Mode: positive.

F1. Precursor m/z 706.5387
[86.096,3]
[184.072,100] C5H15NO4P+
[185.076,22]
[186.076,18]
[187.080,3]
Identity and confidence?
Ion C38H77NO8P+, likely [M+H]+ of C38H76NO8P; structure open. Class: Glycerophospholipids. Retention 11.0 min. Energy setting: 27.

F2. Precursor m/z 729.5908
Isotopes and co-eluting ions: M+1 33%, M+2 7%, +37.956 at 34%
[86.096,3]
[184.072,100] C5H15NO4P+
[588.503,4]
Best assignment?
[M+H]+ of SM 36:2;O2, C41H81N2O6P. Retention 11.1 min. Energy setting: 27.

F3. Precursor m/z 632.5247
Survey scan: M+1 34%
[81.069,14] C6H9+
[93.069,7] C7H9+
[95.085,19] C7H11+
[107.085,7] C8H11+
[109.101,14] C8H13+
[119.085,5] C9H11+
[121.100,12] C9H13+
[123.116,7] C9H15+
[133.100,8] C10H13+
[135.116,11] C10H15+
[147.116,8] C11H15+
[149.132,8] C11H17+
[159.116,5] C12H15+
[161.131,8] C12H17+
[163.147,7] C12H19+
[173.131,6] C13H17+
[243.209,7] C18H27+
[261.220,20] C18H29O+
[263.235,6] C18H31O+
[335.256,97] C21H35O3+
[337.271,100] C21H37O3+
[597.484,30] C39H65O4+ (H2O + NH3 lost)
What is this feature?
diacylglycerol; DG 18:2_18:3; C39H66O5; [M+NH4]+. Retention 11.1 min. Energy setting: 27.

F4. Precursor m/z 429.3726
[81.069,2]
[85.101,4] C6H13+
[95.085,3]
[148.841,3]
[149.095,6] C10H13O+
[163.111,20] C11H15O+
[165.090,100] C10H13O2+
[175.111,4]
[177.090,8] C11H13O2+
[189.126,3]
[191.105,9] C12H15O2+
[201.126,4] C14H17O+
[205.121,14] C13H17O2+
[219.136,9] C14H19O2+
[233.152,5] C15H21O2+
[247.167,3]
[289.215,3]
[345.276,3]
[359.026,3]
[401.339,5] C27H45O2+ (C2H4 lost)
[411.358,2]
[429.370,43] precursor
What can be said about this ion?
Composition C29H49O2+; not identified further. Retention 11.1 min. Energy setting: 27.

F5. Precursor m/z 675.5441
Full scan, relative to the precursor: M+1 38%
[121.101,3]
[137.059,4] C8H9O2+
[184.072,4] C5H15NO4P+
[194.189,4]
[208.205,8] C14H26N+
[222.220,24] C15H28N+
[236.236,2]
[336.324,10] C22H42NO+
[350.339,5] C23H44NO+
[516.510,100] C35H66NO+
[534.521,92] C35H68NO2+
[614.489,5] C35H69NO5P+ (C2H7NO lost)
What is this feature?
[M+H]+ of PE-Cer 35:1;O2, C37H75N2O6P. Retention 11.2 min. Energy setting: 27.

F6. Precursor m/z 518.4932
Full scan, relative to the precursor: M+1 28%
[206.189,100] C14H24N+
[234.220,17] C16H28N+
[500.479,6] C34H62NO+ (H2O lost)
Best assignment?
Composition C34H64NO2+; not identified further. Class: Fatty Acyls. Retention 11.2 min. Energy setting: 27.

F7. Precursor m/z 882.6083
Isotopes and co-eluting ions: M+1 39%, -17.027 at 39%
[95.085,3]
[109.101,2]
[265.251,4]
[605.546,100] C39H73O4+
What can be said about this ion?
phosphatidylinositol; PI 36:1; C45H85O13P; [M+NH4]+. Only the total of carbons and double bonds is known. Retention 11.2 min. Energy setting: 27.

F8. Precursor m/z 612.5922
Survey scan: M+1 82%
[81.069,1] C6H9+
[95.085,1] C7H11+
[97.101,1] C7H13+
[109.100,1] C8H13+
[245.225,1] C18H29+
[263.236,1] C18H31O+
[279.230,1] C18H31O2+
[280.234,1]
[283.261,9] C18H35O2+
[293.245,1] C19H33O2+
[294.248,1]
[299.256,1] C18H35O3+
[311.292,9] C20H39O2+
[328.319,11] C20H42NO2+
[356.350,10] C22H46NO2+
[550.552,3] C36H72NO2+ (C2H6O2 lost)
[577.515,1]
[612.589,100] precursor
What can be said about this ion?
Composition C38H78NO4+; not identified further. Retention 11.4 min. Energy setting: 27.

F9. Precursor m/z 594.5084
[81.069,4] C6H9+
[83.085,2]
[93.069,2]
[95.085,6] C7H11+
[97.100,3]
[107.085,2]
[109.101,5] C8H13+
[121.101,5] C9H13+
[123.116,4]
[135.116,5] C10H15+
[137.131,2]
[149.132,3]
[163.147,2]
[205.194,5] C15H25+
[245.225,5] C18H29+
[263.235,5] C18H31O+
[277.214,4] C18H29O2+
[297.240,28] C18H33O3+
[299.256,3]
[337.271,100] C21H37O3+
[559.469,16] C36H63O4+ (H2O + NH3 lost)
What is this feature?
Fragments are those of a diacylglycerol. Mass fits DG 15:1_18:2, C36H64O5, as [M+NH4]+. Retention 11.4 min. Energy setting: 27.

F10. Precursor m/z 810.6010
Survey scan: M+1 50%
[86.096,3]
[184.072,100] C5H15NO4P+
Which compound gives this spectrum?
Ion C46H85NO8P+, likely [M+H]+ of C46H84NO8P; structure open. Class: Glycerophospholipids. Retention 11.4 min. Energy setting: 27.

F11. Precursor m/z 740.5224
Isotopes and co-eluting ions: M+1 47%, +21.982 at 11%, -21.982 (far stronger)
[81.070,3]
[95.085,3]
[109.101,2]
[120.965,31]
[133.100,7] C10H13+
[145.997,2]
[164.007,76] C2H8NNaO4P+
[441.235,4]
[557.506,12]
[560.528,3]
[577.515,44]
[599.498,100] C37H68NaO4+
[617.508,3]
[681.498,8]
[697.473,26] C37H71NaO8P+ (C2H5N lost)
[740.513,16] precursor
What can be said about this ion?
Ion C39H76NNaO8P+, likely [M+Na]+ of C39H76NO8P; structure open. Class: Glycerophospholipids. Retention 11.5 min. Energy setting: 27.

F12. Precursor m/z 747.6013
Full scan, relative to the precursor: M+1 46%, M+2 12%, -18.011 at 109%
[86.096,2]
[184.072,100] C5H15NO4P+
[185.075,2]
[606.541,2]
Identity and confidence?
Composition C41H84N2O7P+; not identified further. Another ion of the same compound would help confirm this. Retention 11.5 min. Energy setting: 27.

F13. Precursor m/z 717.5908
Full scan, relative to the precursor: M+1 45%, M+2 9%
[86.096,2]
[184.072,100] C5H15NO4P+
[576.504,13]
What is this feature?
Ion C40H82N2O6P+, likely [M+H]+ of C40H81N2O6P; structure open. Class: Sphingolipids. Retention 11.5 min. Energy setting: 27.

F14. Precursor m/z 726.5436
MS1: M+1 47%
[81.070,7] C6H9+
[83.085,2]
[93.070,4]
[95.085,9] C7H11+
[97.101,2]
[107.085,3]
[109.101,6] C8H13+
[121.101,5] C9H13+
[123.116,3]
[133.101,2]
[135.116,4] C10H15+
[147.116,2]
[149.132,3]
[261.220,2]
[292.298,2]
[294.314,7] C20H40N+
[307.298,6] C21H39O+
[335.256,100] C21H35O3+
[337.272,37] C21H37O3+
[390.275,10]
[392.290,29]
[585.521,3]
Best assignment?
Composition C41H77NO7P+; not identified further. Class: Glycerophospholipids. Retention 11.5 min. Energy setting: 27.

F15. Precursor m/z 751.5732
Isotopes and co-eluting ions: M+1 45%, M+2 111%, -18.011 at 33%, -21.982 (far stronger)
[86.096,10] C5H12N+
[146.981,9] C2H5NaO4P+
[184.072,5]
[528.510,3]
[568.502,100]
[692.494,64] C38H72NNaO6P+ (C3H9N lost)
[751.574,19] precursor
Which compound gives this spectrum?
[M+Na]+ of SM 36:2;O2, C41H81N2O6P. Retention 11.5 min. Energy setting: 27.

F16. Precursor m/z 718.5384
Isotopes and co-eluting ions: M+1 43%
[81.069,2]
[83.085,2]
[95.085,4] C7H11+
[97.101,2]
[109.101,3]
[184.072,26] C5H15NO4P+
[185.076,4]
[239.235,4]
[265.251,5] C18H33O+
[577.515,100] C37H69O4+
Annotation?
Composition C39H77NO8P+; not identified further. Class: Glycerophospholipids. Retention 11.5 min. Energy setting: 27.

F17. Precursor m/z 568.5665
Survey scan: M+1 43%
[283.262,16] C18H35O2+
[284.293,14] C18H38NO+
[302.304,1]
[311.293,11] C20H39O2+
[312.325,21] C20H42NO+
[330.335,1]
[340.356,1]
[568.565,100] precursor
Annotation?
Composition C36H74NO3+; not identified further. Retention 11.6 min. Energy setting: 27.

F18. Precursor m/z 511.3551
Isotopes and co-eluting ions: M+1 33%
[85.101,89] C6H13+
[89.059,22]
[99.116,10] C7H15+
[101.059,38] C5H9O2+
[109.100,13] C8H13+
[111.043,77] C6H7O2+
[111.116,10] C8H15+
[121.100,13] C9H13+
[129.054,100] C6H9O3+
[133.085,13]
[147.064,42]
[175.024,8]
[207.100,14] C12H15O3+
[219.209,8] C16H27+
[237.220,21] C16H29O+
[254.246,12]
[255.249,10]
[257.245,9] C16H33O2+
[265.251,9] C18H33O+
[311.256,12] C19H35O3+
[408.007,7]
[511.351,66] precursor
Annotation?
alpha-TOCHOPHERYL ACETATE, CC(=O)Oc1c(C)c(C)c2c(c1C)CCC(C)(CCCC(C)CCCC(C)CCCC(C)C)O2 or a close isomer (C31H52O3, [M+K]+). Class: Prenol lipids. Another ion of the same compound would help confirm this. Retention 11.7 min. Energy setting: 27.

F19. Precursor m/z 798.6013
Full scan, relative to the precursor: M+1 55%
[86.096,4]
[162.955,2]
[184.072,100] C5H15NO4P+
What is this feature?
Composition C45H85NO8P+; not identified further. Class: Glycerophospholipids. Retention 11.8 min. Energy setting: 27.

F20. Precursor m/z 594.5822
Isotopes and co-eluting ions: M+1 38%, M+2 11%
[88.075,1]
[283.261,23] C18H35O2+
[338.339,28] C22H44NO+
[356.350,1] C22H46NO2+
[594.578,100] precursor
Identity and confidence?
Composition C38H76NO3+; not identified further. Retention 11.8 min. Energy setting: 27.

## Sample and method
Organism: Helicoverpa armigera
Mass spectrometer: Thermo Fusion Tribrid Orbitrap
Material: whole larvae
Time: early response (0.5-6 h)
Medium: artificial diet
Treatment: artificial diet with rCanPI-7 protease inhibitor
Method: positive mode
Sample: sample source: Early
Data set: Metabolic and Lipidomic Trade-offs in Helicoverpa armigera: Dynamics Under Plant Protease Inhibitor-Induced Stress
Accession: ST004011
